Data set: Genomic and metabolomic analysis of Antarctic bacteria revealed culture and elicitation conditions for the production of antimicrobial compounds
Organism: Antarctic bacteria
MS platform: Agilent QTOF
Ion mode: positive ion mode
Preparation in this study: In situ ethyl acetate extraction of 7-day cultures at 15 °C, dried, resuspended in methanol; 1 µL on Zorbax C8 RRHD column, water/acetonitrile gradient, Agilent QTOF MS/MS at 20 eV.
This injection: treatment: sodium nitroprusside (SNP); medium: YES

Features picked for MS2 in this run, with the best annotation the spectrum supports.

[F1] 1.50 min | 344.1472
pk 63.0220 210 C5H3+, pk 65.0382 201 C5H5+, pk 77.0377 147 C6H5+, pk 78.0458 243, pk 79.0538 132 C6H7+, pk 89.0383 999 C7H5+, pk 90.0421 81, pk 91.0527 504 C7H7+, pk 117.0324 193 C8H5O+, pk 134.0335 75
-> Composition C19H22NO5+; not identified further. Likely class: Cinnamic acids and derivatives. Estimated probability 0.99.

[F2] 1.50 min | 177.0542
pk 50.0149 335, pk 51.0233 861 C4H3+, pk 52.0306 240, pk 53.0376 239 C4H5+, pk 62.0161 624, pk 63.0226 999 C5H3+, pk 65.0364 273, pk 66.0465 283, pk 77.0386 212 C6H5+, pk 80.0491 308
-> Tentative composition C10H9O3+. Estimated probability 0.81.

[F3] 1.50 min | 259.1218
pk 65.0377 386 C5H5+, pk 77.0377 999 C6H5+, pk 91.0528 275 C7H7+, pk 101.0376 190 C8H5+, pk 115.0547 240 C9H7+, pk 126.0431 196, pk 127.0542 689 C10H7+, pk 128.0518 405, pk 140.0459 217, pk 154.0638 629 C11H8N+
-> Likely formula C18H14N2 ([M+H]+, ion C18H15N2+). Estimated probability 0.92.
Ranked candidates for C18H14N2 [M+H]+: 1-benzyl-9H-pyrido[3,4-b]indole, c1ccc(Cc2nccc3c2[nH]c2ccccc23)cc1: 9%; Marinoquinoline C, c1ccc(Cc2nc3ccccc3c3cc[nH]c23)cc1: 4%; not listed: 87%

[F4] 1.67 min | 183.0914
pk 51.0225 999 C4H3+, pk 63.0227 772 C5H3+, pk 65.0379 205 C5H5+, pk 75.0218 322, pk 77.0381 844 C6H5+, pk 89.0381 493 C7H5+, pk 113.0382 330 C9H5+, pk 115.0533 275 C9H7+, pk 139.0532 300 C11H7+, pk 140.0493 466 C10H6N+
-> Likely formula C12H10N2 ([M+H]+, ion C12H11N2+). Estimated probability 0.98.
Ranked candidates for C12H10N2 [M+H]+: 5,10-dihydrophenazine, c1ccc2c(c1)Nc1ccccc1N2: 7%; 9H-carbazol-3-amine, Nc1ccc2[nH]c3ccccc3c2c1: 5%; not listed: 88%

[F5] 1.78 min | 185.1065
pk 51.0221 595 C4H3+, pk 53.0382 854 C4H5+, pk 54.0370 279, pk 63.0227 277 C5H3+, pk 65.0378 337 C5H5+, pk 66.0454 437, pk 80.0485 999 C5H6N+, pk 93.0548 194, pk 107.0606 198 C6H7N2+, pk 113.0374 190 C9H5+
-> Likely formula C12H12N2 ([M+H]+, ion C12H13N2+). Estimated probability 0.97.
